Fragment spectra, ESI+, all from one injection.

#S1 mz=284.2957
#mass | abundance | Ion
83.088 | 39 | 
88.076 | 48 | C4H10NO+ loss of C14H28
101.062 | 38 | 
107.085 | 41 | C8H11+ loss of C10H27NO
214.217 | 458 | C13H28NO+ loss of C5H10
215.218 | 129 | 
284.295 | 999 | C18H38NO+ (precursor)
Identity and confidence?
Ion C18H38NO+, likely [M+H]+ of C18H37NO; structure open. Class: Fatty Acyls. Observed at 8.6 min.
Chance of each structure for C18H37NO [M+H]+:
amylamine-C13:0, CCCCCCCCCCCCC(=O)NCCCCC, p=14%
CCCCCCCCCCCCC(=O)NCC(C)CC (in silico), p=10%
not listed, p=76%

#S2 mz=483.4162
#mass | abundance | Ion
81.069 | 11 | 
83.060 | 45 | C4H7N2+
84.044 | 181 | C4H6NO+
95.085 | 22 | 
101.071 | 43 | C4H9N2O+
102.055 | 17 | 
109.101 | 19 | 
129.066 | 196 | C5H9N2O2+
130.050 | 999 | C5H8NO3+
131.053 | 63 | 
147.076 | 308 | C5H11N2O3+
148.060 | 39 | 
148.077 | 22 | 
354.374 | 101 | 
355.377 | 29 | 
Identity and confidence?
Ion formula C28H55N2O4+; adduct and structure open. Class: Carboxylic acids and derivatives. Observed at 9.6 min.

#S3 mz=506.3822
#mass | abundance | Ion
123.041 | 48 | 
123.119 | 14 | 
136.076 | 68 | 
137.061 | 16 | 
151.048 | 16 | 
151.082 | 15 | 
152.031 | 89 | C5H7NNaO3+
153.052 | 13 | C6H10NaO3+
163.073 | 18 | C8H12NaO2+
165.053 | 86 | C9H9O3+
169.056 | 34 | 
170.042 | 77 | C5H9NNaO4+
179.105 | 23 | C9H16NaO2+
181.079 | 19 | 
182.083 | 32 | 
193.084 | 20 | 
197.078 | 20 | C8H14NaO4+
209.077 | 23 | 
235.096 | 21 | 
235.132 | 18 | C14H19O3+
249.110 | 16 | C12H18NaO4+
251.129 | 22 | 
261.139 | 15 | 
277.141 | 22 | C14H22NaO4+
279.152 | 13 | 
307.149 | 23 | 
488.370 | 21 | C28H51NNaO4+ loss of H2O
503.363 | 55 | 
503.415 | 16 | 
504.307 | 14 | 
504.355 | 26 | 
504.393 | 24 | 
506.382 | 999 | C28H53NNaO5+ (precursor)
What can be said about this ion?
Ion C28H53NNaO5+, likely [M+Na]+ of C28H53NO5; structure open. Class: Carboxylic acids and derivatives. This ion alone may not settle the call. Observed at 9.7 min.

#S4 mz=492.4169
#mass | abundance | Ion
93.045 | 36 | C5H5N2+
110.071 | 796 | C5H8N3+
111.074 | 59 | 
123.117 | 17 | 
156.077 | 999 | C6H10N3O2+
157.080 | 132 | 
163.078 | 21 | 
179.070 | 21 | 
181.082 | 20 | 
209.080 | 21 | 
237.112 | 22 | 
275.156 | 17 | 
433.247 | 18 | 
446.399 | 17 | 
489.343 | 49 | 
489.394 | 20 | 
490.360 | 24 | 
492.417 | 188 | C29H54N3O3+ (precursor)
Best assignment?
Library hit: CCCCCCCCCCCCCCCCCCCCCCC(=O)NC(Cc1ncc[nH]1)C(=O)O; C29H53N3O3; [M+H]+. The spectrum does not place double bonds or branches. Observed at 8.8 min.

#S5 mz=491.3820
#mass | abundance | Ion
110.070 | 274 | 
111.075 | 23 | 
123.042 | 28 | 
123.080 | 38 | C8H11O+
124.088 | 21 | 
138.015 | 25 | C4H5NNaO3+
149.028 | 20 | 
155.043 | 583 | C4H8N2NaO3+
156.046 | 42 | 
156.077 | 376 | 
157.080 | 28 | 
163.070 | 22 | 
180.070 | 20 | 
191.064 | 39 | 
197.079 | 36 | 
207.136 | 27 | C11H20NaO2+
237.114 | 27 | 
249.148 | 25 | C15H21O3+
263.125 | 22 | 
265.105 | 25 | 
277.143 | 35 | 
307.152 | 23 | 
349.197 | 21 | 
474.361 | 89 | 
475.367 | 38 | 
488.363 | 151 | 
489.243 | 46 | 
489.329 | 72 | 
489.365 | 132 | 
491.384 | 999 | C27H52N2NaO4+ (precursor)
Identity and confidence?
Ion C27H52N2NaO4+, likely [M+Na]+ of C27H52N2O4; structure open. Class: Carboxylic acids and derivatives. This ion alone may not settle the call. Observed at 9.6 min.

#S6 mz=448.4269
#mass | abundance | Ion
83.061 | 29 | 
95.060 | 862 | C5H7N2+
96.063 | 51 | 
112.087 | 986 | C5H10N3+
113.089 | 71 | 
430.416 | 29 | 
448.427 | 999 | C28H54N3O+ (precursor)
Annotation?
Ion C28H54N3O+, likely [M+H]+ of C28H53N3O; structure open. Class: Fatty Acyls. Observed at 8.9 min.

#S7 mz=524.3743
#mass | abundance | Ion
96.004 | 15 | 
123.041 | 33 | 
124.036 | 41 | C4H7NNaO2+
139.024 | 56 | 
152.030 | 41 | 
153.054 | 15 | 
177.088 | 16 | 
179.067 | 15 | 
181.087 | 25 | 
188.036 | 181 | C5H11NNaO3S+
193.083 | 23 | C9H14NaO3+
195.099 | 15 | 
209.081 | 27 | 
222.107 | 16 | 
223.095 | 25 | 
235.132 | 16 | 
237.109 | 37 | C11H18NaO4+
249.109 | 19 | 
250.138 | 16 | 
264.157 | 32 | C13H23NNaO3+
279.121 | 18 | 
283.112 | 18 | 
353.155 | 14 | 
433.355 | 30 | 
460.376 | 411 | C27H51NNaO3+ loss of CH4OS
461.378 | 75 | 
462.387 | 17 | 
481.286 | 49 | 
482.282 | 20 | 
506.367 | 26 | 
509.353 | 19 | 
521.269 | 23 | 
521.326 | 19 | 
521.401 | 41 | 
522.605 | 18 | 
524.374 | 999 | C28H55NNaO4S+ (precursor)
What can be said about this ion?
Ion C28H55NNaO4S+, likely [M+Na]+ of C28H55NO4S; structure open. Class: Carboxylic acids and derivatives. This ion alone may not settle the call. Observed at 9.7 min.

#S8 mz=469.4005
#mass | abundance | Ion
81.068 | 27 | 
83.086 | 23 | 
85.101 | 45 | C6H13+
87.055 | 231 | C3H7N2O+
88.039 | 133 | C3H6NO2+
88.058 | 25 | 
95.085 | 77 | C7H11+
97.101 | 35 | 
98.024 | 24 | 
99.008 | 36 | 
109.100 | 75 | C8H13+
111.116 | 23 | 
113.132 | 13 | 
116.034 | 151 | C4H6NO3+
116.070 | 15 | 
123.042 | 16 | 
123.118 | 36 | 
133.061 | 999 | C4H9N2O3+
134.062 | 61 | 
137.134 | 22 | 
151.147 | 14 | 
181.081 | 13 | 
193.083 | 19 | 
209.078 | 13 | 
235.130 | 11 | 
239.090 | 10 | 
319.335 | 13 | 
337.348 | 55 | 
338.347 | 12 | 
354.373 | 346 | C23H48NO+ loss of C4H5NO3
355.375 | 93 | 
356.380 | 12 | 
434.365 | 13 | 
452.373 | 136 | C27H50NO4+ loss of NH3
453.376 | 71 | 
Best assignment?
Ion C27H53N2O4+, likely [M+H]+ of C27H52N2O4; structure open. Class: Carboxylic acids and derivatives. Observed at 9.6 min.
Chance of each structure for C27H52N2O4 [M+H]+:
Asn-C23:0, CCCCCCCCCCCCCCCCCCCCCCC(=O)NC(CC(N)=O)C(=O)O (in silico), p=11%
not listed, p=89%

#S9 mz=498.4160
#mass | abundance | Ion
95.085 | 13 | C7H11+
98.060 | 342 | C5H8NO+
99.063 | 20 | 
116.071 | 260 | C5H10NO2+
117.073 | 18 | 
144.066 | 999 | C6H10NO3+
145.069 | 80 | 
160.061 | 13 | C6H10NO4+
162.076 | 537 | C6H12NO4+
163.079 | 41 | 
Identity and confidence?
Level 2: C29H55NO5 | [M+H]+ | C(CCCCCCCCCCCCCCC)CCCCCCC(=O)NC(CCCC(=O)O)C(=O)O The spectrum does not place double bonds or branches. Observed at 9.7 min.

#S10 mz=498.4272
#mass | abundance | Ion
85.099 | 33 | 
95.087 | 37 | 
109.102 | 34 | 
113.070 | 227 | C5H9N2O+
114.055 | 40 | C5H8NO2+
115.085 | 39 | 
121.061 | 42 | C3H9N2O3+
123.041 | 81 | 
123.115 | 49 | 
124.119 | 24 | 
137.056 | 55 | C3H9N2O4+
139.076 | 23 | 
151.070 | 27 | 
151.147 | 27 | 
159.076 | 999 | C6H11N2O3+
160.080 | 23 | 
165.050 | 27 | 
179.065 | 59 | 
179.100 | 36 | 
181.081 | 57 | 
183.063 | 49 | 
193.089 | 43 | 
195.100 | 61 | 
219.135 | 23 | 
221.109 | 32 | 
223.094 | 36 | 
235.130 | 38 | 
237.111 | 29 | 
253.107 | 46 | 
267.117 | 37 | 
307.146 | 28 | 
323.324 | 33 | 
340.356 | 35 | 
367.177 | 30 | 
481.400 | 57 | C28H53N2O4+ loss of NH3
495.267 | 28 | 
Identity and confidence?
Ion C28H56N3O4+, likely [M+H]+ of C28H55N3O4; structure open. Class: Carboxylic acids and derivatives. Observed at 9.3 min.
Chance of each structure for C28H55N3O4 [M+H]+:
Citrulline-C22:0, CCCCCCCCCCCCCCCCCCCCCC(=O)NC(CCCNC(N)=O)C(=O)O (in silico), p=11%
not listed, p=89%

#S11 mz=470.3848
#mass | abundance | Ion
81.069 | 22 | 
85.101 | 16 | 
87.056 | 34 | 
88.039 | 323 | C3H6NO2+
89.041 | 24 | 
95.086 | 38 | 
97.099 | 33 | 
98.023 | 15 | 
109.101 | 23 | 
111.116 | 50 | C8H15+
116.034 | 299 | C4H6NO3+
116.070 | 24 | 
117.036 | 14 | 
123.040 | 40 | 
123.116 | 37 | 
133.060 | 115 | 
134.044 | 999 | C4H8NO4+
135.048 | 72 | 
137.056 | 15 | 
137.130 | 17 | 
151.147 | 18 | 
164.078 | 13 | 
179.105 | 14 | 
181.084 | 18 | 
193.084 | 13 | 
195.099 | 13 | 
197.077 | 13 | 
207.097 | 14 | 
209.079 | 41 | 
223.095 | 15 | 
237.108 | 14 | 
267.125 | 16 | 
309.170 | 13 | 
354.373 | 84 | C23H48NO+ loss of C4H4O4
452.368 | 14 | 
453.381 | 17 | 
What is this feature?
Ion C27H52NO5+, likely [M+H]+ of C27H51NO5; structure open. Class: Carboxylic acids and derivatives. Observed at 9.7 min.
Chance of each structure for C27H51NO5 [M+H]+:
2-(tricosanoylamino)butanedioic acid, CCCCCCCCCCCCCCCCCCCCCCC(=O)NC(CC(=O)O)C(=O)O (in silico), p=11%
not listed, p=89%

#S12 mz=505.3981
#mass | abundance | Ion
123.052 | 27 | 
124.037 | 14 | C4H7NNaO2+
136.076 | 24 | C8H10NO+
151.048 | 103 | C5H8N2NaO2+
152.032 | 96 | C5H7NNaO3+
153.034 | 11 | 
165.056 | 16 | 
169.058 | 150 | C5H10N2NaO3+
170.059 | 12 | 
182.082 | 14 | C9H12NO3+
460.378 | 6 | 
488.371 | 44 | C28H51NNaO4+ loss of NH3
489.377 | 14 | 
502.380 | 18 | 
503.369 | 15 | 
503.409 | 12 | 
505.398 | 999 | C28H54N2NaO4+ (precursor)
Annotation?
Ion C28H54N2NaO4+, likely [M+Na]+ of C28H54N2O4; structure open. Class: Carboxylic acids and derivatives. Observed at 9.6 min.
Chance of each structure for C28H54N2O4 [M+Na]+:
5-amino-5-oxo-2-(tricosanoylamino)pentanoic acid, CCCCCCCCCCCCCCCCCCCCCCC(=O)NC(CCC(N)=O)C(=O)O (in silico), p=19%
not listed, p=81%

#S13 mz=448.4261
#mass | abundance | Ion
83.060 | 26 | 
95.060 | 804 | C5H7N2+
96.063 | 47 | 
112.086 | 918 | C5H10N3+
113.089 | 65 | 
430.416 | 23 | 
448.426 | 999 | C28H54N3O+ (precursor)
What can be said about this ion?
Ion formula C28H54N3O+; adduct and structure open. Class: Fatty Acyls. Observed at 8.4 min.

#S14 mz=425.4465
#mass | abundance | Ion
95.086 | 17 | 
109.100 | 17 | 
123.044 | 12 | 
123.118 | 11 | 
137.131 | 12 | 
237.111 | 15 | 
354.370 | 54 | 
408.420 | 999 | C27H54NO+ loss of NH3
409.424 | 337 | 
410.426 | 51 | 
425.446 | 308 | C27H57N2O+ (precursor)
Which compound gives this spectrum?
Ion C27H57N2O+, likely [M+H]+ of C27H56N2O; structure open. Class: Fatty Acyls. Observed at 8.4 min.
Chance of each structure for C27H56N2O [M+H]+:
CCCCCCCCCCCCCCCCCCCCCCCC(=O)NCCCN (in silico), p=18%
9-amino-N-octadecylnonanamide, CCCCCCCCCCCCCCCCCCNC(=O)CCCCCCCCN, p=4%
not listed, p=78%

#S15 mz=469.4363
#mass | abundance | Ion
81.070 | 40 | C6H9+
95.085 | 41 | C7H11+
98.063 | 52 | 
115.086 | 521 | C5H11N2O+
116.070 | 999 | C5H10NO2+
117.073 | 75 | 
123.040 | 46 | 
123.117 | 25 | C9H15+
125.020 | 25 | 
133.097 | 324 | C5H13N2O2+
135.117 | 31 | C10H15+
193.088 | 22 | 
283.262 | 25 | C18H35O2+ loss of C10H22N2O
354.373 | 56 | C23H48NO+ loss of C5H9NO2
405.417 | 24 | 
406.403 | 37 | C27H52NO+ loss of CH5NO2
409.228 | 24 | 
452.406 | 154 | 
453.408 | 77 | 
467.221 | 23 | 
467.267 | 34 | 
469.436 | 758 | C28H57N2O3+ (precursor)
What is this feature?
[M+H]+, C28H56N2O3, C(C)CCCCCCCCCCCCCCCCCCCCC(=O)NC(CCCN)C(=O)O, Ornithine-C23:0 [level 2] Branching and double-bond position are not determined by this spectrum. Observed at 8.8 min.

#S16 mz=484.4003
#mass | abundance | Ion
81.070 | 14 | C6H9+
84.044 | 356 | C4H6NO+
85.047 | 13 | 
85.101 | 19 | C6H13+
95.086 | 31 | C7H11+
97.101 | 10 | C7H13+
102.055 | 273 | C4H8NO2+
103.057 | 11 | 
109.101 | 23 | C8H13+
123.042 | 10 | 
123.117 | 19 | C9H15+
129.065 | 19 | 
130.050 | 999 | C5H8NO3+
131.052 | 67 | 
132.054 | 10 | 
147.076 | 32 | 
148.060 | 917 | C5H10NO4+
149.063 | 60 | 
150.064 | 13 | 
What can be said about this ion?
Level 2: C28H53NO5 | [M+H]+ | CCCCCCCCCCCCCCCCCCCCCCC(=O)NC(CCC(=O)O)C(=O)O Chain isomers are possible. Observed at 9.7 min.

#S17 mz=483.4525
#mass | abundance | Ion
84.080 | 999 | C5H10N+
85.085 | 71 | 
95.087 | 18 | 
112.074 | 20 | 
121.100 | 14 | C9H13+
123.041 | 31 | 
125.094 | 13 | 
129.102 | 67 | C6H13N2O+
130.086 | 592 | C6H12NO2+
131.088 | 46 | 
137.059 | 19 | C8H9O2+
147.112 | 360 | C6H15N2O2+
148.114 | 33 | 
153.050 | 15 | 
179.068 | 18 | 
179.103 | 17 | 
181.085 | 24 | C10H13O3+
193.085 | 15 | 
209.078 | 14 | 
237.108 | 23 | 
253.145 | 12 | 
293.171 | 13 | 
351.155 | 15 | 
394.407 | 30 | 
395.406 | 47 | 
419.406 | 13 | 
420.422 | 79 | 
421.424 | 15 | 
480.488 | 23 | 
481.501 | 19 | 
483.451 | 470 | C29H59N2O3+ (precursor)
Annotation?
[M+H]+ of C29H58N2O3; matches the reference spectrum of CCCCCCCCCCCCCCCCCCCCCCC(=O)NC(CCCCN)C(=O)O. Chain isomers are possible. Observed at 8.8 min.

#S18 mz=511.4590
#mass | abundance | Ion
112.086 | 44 | C5H10N3+
115.086 | 51 | C5H11N2O+
116.069 | 45 | 
123.082 | 30 | 
123.118 | 29 | 
130.099 | 65 | 
137.058 | 57 | C6H7N3O+•
139.075 | 37 | C8H11O2+
158.092 | 275 | C6H12N3O2+
175.119 | 286 | C6H15N4O2+
178.062 | 30 | C10H10O3+•
179.065 | 50 | 
179.103 | 40 | 
195.102 | 54 | C11H15O3+
209.078 | 48 | 
223.099 | 35 | 
237.110 | 40 | 
239.087 | 34 | 
249.113 | 34 | 
251.128 | 34 | 
267.120 | 33 | 
281.103 | 31 | 
283.114 | 43 | 
295.150 | 33 | 
305.208 | 32 | 
325.166 | 31 | 
451.425 | 58 | C28H55N2O2+ loss of CH4N2O
452.412 | 134 | 
494.433 | 141 | 
509.241 | 65 | 
511.457 | 999 | C29H59N4O3+ (precursor)
Which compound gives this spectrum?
Ion C29H59N4O3+, likely [M+H]+ of C29H58N4O3; structure open. Class: Carboxylic acids and derivatives. Observed at 8.8 min.
Chance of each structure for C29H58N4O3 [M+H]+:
Arg-C23:0, CCCCCCCCCCCCCCCCCCCCCCC(=O)NC(CCCNC(=N)N)C(=O)O (in silico), p=14%
not listed, p=86%

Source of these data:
Instrument: maXis
Preparation in this study: Fatty acids chemically coupled to amines; crude mixtures analysed by LC-MS/MS on a Bruker maXis Q-ToF in positive mode, Kinetex polar C18 column, water/acetonitrile with 0.1% formic acid gradient.
Sample: method: LC-MS/MS positive mode, maXis Q-ToF; material: synthetic N-acyl amide mixture from C23:0 fatty acid; run type: standard
Project: Synthetic mixtures of acyl amides
Tags: acyl amides, lipid
Repository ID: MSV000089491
